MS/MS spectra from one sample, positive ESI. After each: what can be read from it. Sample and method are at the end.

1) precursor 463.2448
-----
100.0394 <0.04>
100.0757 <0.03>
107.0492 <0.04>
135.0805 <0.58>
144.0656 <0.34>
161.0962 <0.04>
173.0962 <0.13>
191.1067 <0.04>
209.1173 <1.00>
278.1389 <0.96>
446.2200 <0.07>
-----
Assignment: Ion C24H35N2O7+, likely [M+NH4]+ of C24H31NO7; structure open. Likely class: Benzene and substituted derivatives. RT = 7.3 min.
Assigned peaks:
  107.0492 = C7H7O+
  135.0805 = C9H11O+
  144.0656 = C6H10NO3+
  173.0962 = C12H13O+
  209.1173 = C12H17O3+
  278.1389 = C15H20NO4+

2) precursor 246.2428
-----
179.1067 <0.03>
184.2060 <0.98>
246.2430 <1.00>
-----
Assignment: Ion C14H32NO2+, likely [M+H]+ of C14H31NO2; structure open. RT = 7.3 min.
Chance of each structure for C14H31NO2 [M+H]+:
  2-[2-(decylamino)ethoxy]ethanol, CCCCCCCCCCNCCOCCO (0.34)
  other (0.66)
Assigned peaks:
  184.2060 = C12H26N+
  246.2430 = precursor

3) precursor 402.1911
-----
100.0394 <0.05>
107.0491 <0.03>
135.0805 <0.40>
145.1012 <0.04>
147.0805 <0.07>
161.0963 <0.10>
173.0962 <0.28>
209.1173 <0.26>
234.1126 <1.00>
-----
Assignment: The ion is C22H28NO6+. RT = 7.4 min.
Assigned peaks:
  100.0394 = C4H6NO2+
  135.0805 = C9H11O+
  147.0805 = C10H11O+
  161.0963 = C11H13O+
  173.0962 = C12H13O+
  209.1173 = C12H17O3+
  234.1126 = C13H16NO3+

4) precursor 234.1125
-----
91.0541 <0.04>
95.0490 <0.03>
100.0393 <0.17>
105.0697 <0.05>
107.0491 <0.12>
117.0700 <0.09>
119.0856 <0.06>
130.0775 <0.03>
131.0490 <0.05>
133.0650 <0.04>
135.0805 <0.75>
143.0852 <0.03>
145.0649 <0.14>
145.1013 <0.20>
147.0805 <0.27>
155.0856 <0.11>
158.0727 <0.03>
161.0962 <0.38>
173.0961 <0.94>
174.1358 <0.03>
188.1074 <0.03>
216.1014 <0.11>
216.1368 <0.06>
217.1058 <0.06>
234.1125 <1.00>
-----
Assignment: The ion is C13H16NO3+. Likely class: Phenol ethers. RT = 7.5 min.
Assigned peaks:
  91.0541 = C7H7+
  100.0393 = C4H6NO2+
  105.0697 = C8H9+
  107.0491 = C7H7O+
  117.0700 = C9H9+
  119.0856 = C9H11+
  131.0490 = C9H7O+
  133.0650 = C9H9O+
  135.0805 = C9H11O+
  145.0649 = C10H9O+
  145.1013 = C11H13+
  147.0805 = C10H11O+
  155.0856 = C12H11+
  161.0962 = C11H13O+
  173.0961 = C12H13O+
  216.1014 = C13H14NO2+
  234.1125 = precursor

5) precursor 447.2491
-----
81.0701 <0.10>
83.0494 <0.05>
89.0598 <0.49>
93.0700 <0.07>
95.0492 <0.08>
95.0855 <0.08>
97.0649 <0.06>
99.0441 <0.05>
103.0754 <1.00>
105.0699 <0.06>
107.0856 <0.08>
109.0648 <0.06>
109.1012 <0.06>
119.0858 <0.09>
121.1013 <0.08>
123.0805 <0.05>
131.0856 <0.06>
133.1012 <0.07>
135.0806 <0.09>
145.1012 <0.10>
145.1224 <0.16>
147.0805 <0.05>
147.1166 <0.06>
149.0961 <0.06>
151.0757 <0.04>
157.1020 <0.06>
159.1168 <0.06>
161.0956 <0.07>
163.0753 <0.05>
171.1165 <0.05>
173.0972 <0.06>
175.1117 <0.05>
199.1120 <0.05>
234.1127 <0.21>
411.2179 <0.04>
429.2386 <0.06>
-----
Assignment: Best ion formula, uncertain: C24H35N2O6+. Another ion of the same compound would help confirm this. RT = 7.5 min.
Assigned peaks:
  81.0701 = C6H9+
  83.0494 = C5H7O+
  93.0700 = C7H9+
  95.0492 = C6H7O+
  95.0855 = C7H11+
  97.0649 = C6H9O+
  99.0441 = C5H7O2+
  103.0754 = C5H11O2+
  105.0699 = C8H9+
  107.0856 = C8H11+
  109.0648 = C7H9O+
  109.1012 = C8H13+
  119.0858 = C9H11+
  121.1013 = C9H13+
  123.0805 = C8H11O+
  131.0856 = C10H11+
  133.1012 = C10H13+
  135.0806 = C9H11O+
  145.1012 = C11H13+
  145.1224 = C8H17O2+
  147.0805 = C10H11O+
  147.1166 = C11H15+
  149.0961 = C10H13O+
  151.0757 = C9H11O2+
  157.1020 = C12H13+
  159.1168 = C12H15+
  161.0956 = C11H13O+
  163.0753 = C10H11O2+
  171.1165 = C13H15+
  175.1117 = C12H15O+
  199.1120 = C14H15O+
  234.1127 = C13H16NO3+
  429.2386 = C24H33N2O5+

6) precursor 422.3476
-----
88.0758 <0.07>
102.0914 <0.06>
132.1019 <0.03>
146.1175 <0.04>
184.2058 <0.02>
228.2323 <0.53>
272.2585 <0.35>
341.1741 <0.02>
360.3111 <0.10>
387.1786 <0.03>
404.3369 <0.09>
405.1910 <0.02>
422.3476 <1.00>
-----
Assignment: Best ion formula, uncertain: C22H48NO6+. RT = 7.5 min.
Assigned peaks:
  88.0758 = C4H10NO+
  102.0914 = C5H12NO+
  132.1019 = C6H14NO2+
  146.1175 = C7H16NO2+
  228.2323 = C14H30NO+
  272.2585 = C16H34NO2+
  360.3111 = C20H42NO4+
  404.3369 = C22H46NO5+
  422.3476 = precursor

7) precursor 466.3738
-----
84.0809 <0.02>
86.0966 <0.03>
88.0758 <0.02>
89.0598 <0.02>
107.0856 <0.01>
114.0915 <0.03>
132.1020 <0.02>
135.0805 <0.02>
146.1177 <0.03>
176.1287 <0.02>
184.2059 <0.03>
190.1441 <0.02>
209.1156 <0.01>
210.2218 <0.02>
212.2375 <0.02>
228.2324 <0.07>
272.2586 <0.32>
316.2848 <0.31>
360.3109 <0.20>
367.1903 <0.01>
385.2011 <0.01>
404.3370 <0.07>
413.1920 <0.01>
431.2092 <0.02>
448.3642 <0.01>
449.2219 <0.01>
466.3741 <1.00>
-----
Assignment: Best ion formula, uncertain: C24H52NO7+. RT = 7.6 min.
Assigned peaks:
  84.0809 = C5H10N+
  86.0966 = C5H12N+
  88.0758 = C4H10NO+
  114.0915 = C6H12NO+
  132.1020 = C6H14NO2+
  135.0805 = C9H11O+
  146.1177 = C7H16NO2+
  176.1287 = C8H18NO3+
  184.2059 = C12H26N+
  190.1441 = C9H20NO3+
  210.2218 = C14H28N+
  212.2375 = C14H30N+
  228.2324 = C14H30NO+
  272.2586 = C16H34NO2+
  316.2848 = C18H38NO3+
  360.3109 = C20H42NO4+
  404.3370 = C22H46NO5+
  448.3642 = C24H50NO6+
  466.3741 = precursor

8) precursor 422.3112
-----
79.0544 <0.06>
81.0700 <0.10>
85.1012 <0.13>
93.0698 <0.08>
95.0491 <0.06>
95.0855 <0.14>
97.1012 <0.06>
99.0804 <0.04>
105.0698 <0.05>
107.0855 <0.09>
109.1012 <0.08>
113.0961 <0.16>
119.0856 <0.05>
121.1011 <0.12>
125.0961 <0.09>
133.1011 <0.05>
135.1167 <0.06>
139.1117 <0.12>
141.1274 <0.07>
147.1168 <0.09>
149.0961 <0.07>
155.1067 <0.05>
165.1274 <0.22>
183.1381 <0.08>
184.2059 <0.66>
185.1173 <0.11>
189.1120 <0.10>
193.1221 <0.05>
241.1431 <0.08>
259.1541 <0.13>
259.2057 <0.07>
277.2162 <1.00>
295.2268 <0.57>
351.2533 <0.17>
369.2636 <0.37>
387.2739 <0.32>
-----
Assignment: The ion is C21H44NO7+. Likely class: Fatty Acyls. RT = 7.8 min.
Assigned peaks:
  79.0544 = C6H7+
  81.0700 = C6H9+
  85.1012 = C6H13+
  93.0698 = C7H9+
  95.0491 = C6H7O+
  95.0855 = C7H11+
  97.1012 = C7H13+
  99.0804 = C6H11O+
  105.0698 = C8H9+
  107.0855 = C8H11+
  109.1012 = C8H13+
  113.0961 = C7H13O+
  119.0856 = C9H11+
  121.1011 = C9H13+
  125.0961 = C8H13O+
  133.1011 = C10H13+
  135.1167 = C10H15+
  139.1117 = C9H15O+
  141.1274 = C9H17O+
  147.1168 = C11H15+
  149.0961 = C10H13O+
  155.1067 = C9H15O2+
  165.1274 = C11H17O+
  183.1381 = C11H19O2+
  184.2059 = C12H26N+
  185.1173 = C10H17O3+
  189.1120 = C9H17O4+
  193.1221 = C12H17O2+
  259.2057 = C18H27O+
  277.2162 = C18H29O2+
  295.2268 = C18H31O3+
  351.2533 = C21H35O4+
  369.2636 = C21H37O5+
  387.2739 = C21H39O6+

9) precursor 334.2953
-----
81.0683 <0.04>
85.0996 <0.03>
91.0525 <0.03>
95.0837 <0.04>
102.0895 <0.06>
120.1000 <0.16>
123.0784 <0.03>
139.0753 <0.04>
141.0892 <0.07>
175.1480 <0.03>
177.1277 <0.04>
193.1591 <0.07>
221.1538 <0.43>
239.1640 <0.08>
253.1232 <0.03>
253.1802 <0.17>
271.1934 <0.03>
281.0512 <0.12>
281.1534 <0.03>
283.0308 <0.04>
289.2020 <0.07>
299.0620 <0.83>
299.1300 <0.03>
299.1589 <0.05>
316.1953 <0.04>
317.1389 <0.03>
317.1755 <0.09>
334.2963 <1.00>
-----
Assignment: No confident match or formula. RT = 8.1 min

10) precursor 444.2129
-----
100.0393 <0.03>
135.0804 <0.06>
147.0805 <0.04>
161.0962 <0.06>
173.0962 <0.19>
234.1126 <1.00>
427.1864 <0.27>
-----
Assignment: The ion is C23H30N3O6+. Likely class: Benzene and substituted derivatives. RT = 8.2 min.
Assigned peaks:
  135.0804 = C9H11O+
  161.0962 = C11H13O+
  173.0962 = C12H13O+
  234.1126 = C13H16NO3+
  427.1864 = C23H27N2O6+

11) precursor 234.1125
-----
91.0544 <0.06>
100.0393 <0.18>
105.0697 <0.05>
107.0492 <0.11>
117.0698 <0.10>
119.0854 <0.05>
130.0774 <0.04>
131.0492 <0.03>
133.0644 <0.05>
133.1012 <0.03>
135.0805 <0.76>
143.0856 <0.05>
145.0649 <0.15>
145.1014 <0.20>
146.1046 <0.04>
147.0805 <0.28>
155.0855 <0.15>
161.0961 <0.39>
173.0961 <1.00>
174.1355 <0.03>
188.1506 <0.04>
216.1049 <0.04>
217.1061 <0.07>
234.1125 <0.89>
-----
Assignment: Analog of Metaxalone (Cc1cc(C)cc(OCC2CNC(=O)O2)c1); mass difference +12.0000, +C. So [M+H]+ of C13H15NO3. The scaffold is a hypothesis. RT = 8.2 min.
Assigned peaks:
  91.0544 = C7H7+
  100.0393 = C4H6NO2+
  105.0697 = C8H9+
  107.0492 = C7H7O+
  117.0698 = C9H9+
  119.0854 = C9H11+
  131.0492 = C9H7O+
  133.1012 = C10H13+
  135.0805 = C9H11O+
  143.0856 = C11H11+
  145.0649 = C10H9O+
  145.1014 = C11H13+
  147.0805 = C10H11O+
  155.0855 = C12H11+
  161.0961 = C11H13O+
  173.0961 = C12H13O+
  234.1125 = precursor

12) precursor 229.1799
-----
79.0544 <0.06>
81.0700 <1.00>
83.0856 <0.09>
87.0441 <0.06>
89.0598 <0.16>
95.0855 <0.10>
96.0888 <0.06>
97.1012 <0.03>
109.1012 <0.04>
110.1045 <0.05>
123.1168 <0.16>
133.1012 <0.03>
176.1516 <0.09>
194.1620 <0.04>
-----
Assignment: Ion C13H25O3+, likely [M+H]+ of C13H24O3; structure open. RT = 8.3 min.
Assigned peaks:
  79.0544 = C6H7+
  81.0700 = C6H9+
  83.0856 = C6H11+
  87.0441 = C4H7O2+
  95.0855 = C7H11+
  109.1012 = C8H13+
  123.1168 = C9H15+

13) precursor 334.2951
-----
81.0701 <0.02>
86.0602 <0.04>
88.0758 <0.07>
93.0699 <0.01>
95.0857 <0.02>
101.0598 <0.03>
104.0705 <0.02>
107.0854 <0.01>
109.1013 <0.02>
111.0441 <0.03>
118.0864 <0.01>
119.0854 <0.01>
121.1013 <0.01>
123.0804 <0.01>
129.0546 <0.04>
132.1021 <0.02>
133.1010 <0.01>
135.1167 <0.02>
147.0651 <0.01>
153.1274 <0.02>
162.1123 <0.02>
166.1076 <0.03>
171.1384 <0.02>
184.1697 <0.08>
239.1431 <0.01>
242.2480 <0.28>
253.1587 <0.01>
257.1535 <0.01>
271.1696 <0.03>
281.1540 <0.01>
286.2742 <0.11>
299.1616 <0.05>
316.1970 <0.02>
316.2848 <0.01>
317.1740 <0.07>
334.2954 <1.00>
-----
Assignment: The ion is C18H40NO4+. RT = 8.7 min.
Assigned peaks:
  81.0701 = C6H9+
  86.0602 = C4H8NO+
  88.0758 = C4H10NO+
  93.0699 = C7H9+
  95.0857 = C7H11+
  101.0598 = C5H9O2+
  104.0705 = C4H10NO2+
  107.0854 = C8H11+
  109.1013 = C8H13+
  111.0441 = C6H7O2+
  118.0864 = C5H12NO2+
  119.0854 = C9H11+
  121.1013 = C9H13+
  123.0804 = C8H11O+
  129.0546 = C6H9O3+
  132.1021 = C6H14NO2+
  133.1010 = C10H13+
  135.1167 = C10H15+
  147.0651 = C6H11O4+
  153.1274 = C10H17O+
  162.1123 = C7H16NO3+
  166.1076 = C6H16NO4+
  171.1384 = C10H19O2+
  242.2480 = C15H32NO+
  286.2742 = C17H36NO2+
  316.2848 = C18H38NO3+
  334.2954 = precursor

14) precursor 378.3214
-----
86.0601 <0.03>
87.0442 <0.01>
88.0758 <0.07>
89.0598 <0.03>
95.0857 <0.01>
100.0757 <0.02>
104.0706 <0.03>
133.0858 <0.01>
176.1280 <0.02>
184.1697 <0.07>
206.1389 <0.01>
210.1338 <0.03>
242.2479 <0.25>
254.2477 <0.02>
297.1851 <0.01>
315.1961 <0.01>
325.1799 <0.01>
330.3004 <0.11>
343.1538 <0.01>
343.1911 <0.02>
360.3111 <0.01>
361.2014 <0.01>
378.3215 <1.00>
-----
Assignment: The ion is C20H44NO5+. RT = 8.7 min.
Assigned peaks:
  86.0601 = C4H8NO+
  87.0442 = C4H7O2+
  88.0758 = C4H10NO+
  100.0757 = C5H10NO+
  104.0706 = C4H10NO2+
  176.1280 = C8H18NO3+
  184.1697 = C11H22NO+
  206.1389 = C9H20NO4+
  210.1338 = C8H20NO5+
  242.2479 = C15H32NO+
  330.3004 = C19H40NO3+
  360.3111 = C20H42NO4+
  378.3215 = precursor

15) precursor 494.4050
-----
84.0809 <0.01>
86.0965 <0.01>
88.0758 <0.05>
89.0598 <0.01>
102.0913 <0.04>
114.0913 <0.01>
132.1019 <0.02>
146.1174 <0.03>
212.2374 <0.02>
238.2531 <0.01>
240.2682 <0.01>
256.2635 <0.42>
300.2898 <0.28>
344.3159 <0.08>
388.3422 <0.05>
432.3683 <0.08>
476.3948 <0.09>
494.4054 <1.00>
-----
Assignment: Ion C26H56NO7+, likely [M+H]+ of C26H55NO7; structure open. RT = 8.9 min.
Chance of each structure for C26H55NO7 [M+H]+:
  CCCCCCCCCCCCN(CCOCCO)CCOCCOCCOCCOCCO (in silico) (0.09)
  CCCCCCCCCCCCN(CCOCCOCCO)CCOCCOCCOCCO (in silico) (0.05)
  CCCCCCCCCCCCN(CCO)CCOCCOCCOCCOCCOCCO (in silico) (0.03)
  other (0.83)
Assigned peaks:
  88.0758 = C4H10NO+
  102.0913 = C5H12NO+
  132.1019 = C6H14NO2+
  146.1174 = C7H16NO2+
  212.2374 = C14H30N+
  256.2635 = C16H34NO+
  300.2898 = C18H38NO2+
  344.3159 = C20H42NO3+
  388.3422 = C22H46NO4+
  432.3683 = C24H50NO5+
  476.3948 = C26H54NO6+
  494.4054 = precursor

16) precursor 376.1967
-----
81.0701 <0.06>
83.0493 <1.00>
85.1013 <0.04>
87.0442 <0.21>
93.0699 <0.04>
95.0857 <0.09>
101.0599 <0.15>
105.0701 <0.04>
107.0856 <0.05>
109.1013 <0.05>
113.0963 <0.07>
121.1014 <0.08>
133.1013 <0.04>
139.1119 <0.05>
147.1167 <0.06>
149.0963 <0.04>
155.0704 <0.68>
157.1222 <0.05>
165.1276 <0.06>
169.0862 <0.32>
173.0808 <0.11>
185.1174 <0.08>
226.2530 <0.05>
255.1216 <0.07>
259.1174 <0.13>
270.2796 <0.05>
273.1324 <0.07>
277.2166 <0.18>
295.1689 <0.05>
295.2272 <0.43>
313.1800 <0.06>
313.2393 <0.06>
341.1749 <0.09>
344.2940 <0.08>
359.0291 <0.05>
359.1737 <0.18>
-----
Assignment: Ion C17H30NO8+, likely [M+NH4]+ of C17H26O8; structure open. RT = 9.2 min.
Assigned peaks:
  81.0701 = C6H9+
  83.0493 = C5H7O+
  85.1013 = C6H13+
  87.0442 = C4H7O2+
  93.0699 = C7H9+
  95.0857 = C7H11+
  101.0599 = C5H9O2+
  105.0701 = C8H9+
  107.0856 = C8H11+
  109.1013 = C8H13+
  113.0963 = C7H13O+
  121.1014 = C9H13+
  133.1013 = C10H13+
  139.1119 = C9H15O+
  147.1167 = C11H15+
  149.0963 = C10H13O+
  155.0704 = C8H11O3+
  157.1222 = C9H17O2+
  165.1276 = C11H17O+
  169.0862 = C9H13O3+
  173.0808 = C8H13O4+
  185.1174 = C10H17O3+
  259.1174 = C12H19O6+
  273.1324 = C13H21O6+

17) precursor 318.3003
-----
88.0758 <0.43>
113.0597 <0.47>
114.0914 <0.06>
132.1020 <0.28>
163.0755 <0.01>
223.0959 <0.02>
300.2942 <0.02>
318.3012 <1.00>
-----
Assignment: Ion C18H40NO3+, likely [M+H]+ of C18H39NO3; structure open. Likely class: Organooxygen compounds. RT = 9.3 min.
Assigned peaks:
  88.0758 = C4H10NO+
  113.0597 = C6H9O2+
  114.0914 = C6H12NO+
  132.1020 = C6H14NO2+
  318.3012 = precursor

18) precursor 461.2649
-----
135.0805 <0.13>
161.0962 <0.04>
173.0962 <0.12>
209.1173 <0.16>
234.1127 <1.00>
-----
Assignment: Ion C25H37N2O6+, likely [M+NH4]+ of C25H33NO6; structure open. Likely class: Benzene and substituted derivatives. RT = 9.6 min.
Chance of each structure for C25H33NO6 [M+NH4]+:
  CC(C)OCC(O)COc1ccc(C(C)(C)c2ccc(OCC3CNC(=O)O3)cc2)cc1 (in silico) (0.20)
  other (0.80)
Assigned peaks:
  135.0805 = C9H11O+
  173.0962 = C12H13O+
  209.1173 = C12H17O3+
  234.1127 = C13H16NO3+

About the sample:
Source given for the study: environmental samples
MS platform: Q Exactive
Study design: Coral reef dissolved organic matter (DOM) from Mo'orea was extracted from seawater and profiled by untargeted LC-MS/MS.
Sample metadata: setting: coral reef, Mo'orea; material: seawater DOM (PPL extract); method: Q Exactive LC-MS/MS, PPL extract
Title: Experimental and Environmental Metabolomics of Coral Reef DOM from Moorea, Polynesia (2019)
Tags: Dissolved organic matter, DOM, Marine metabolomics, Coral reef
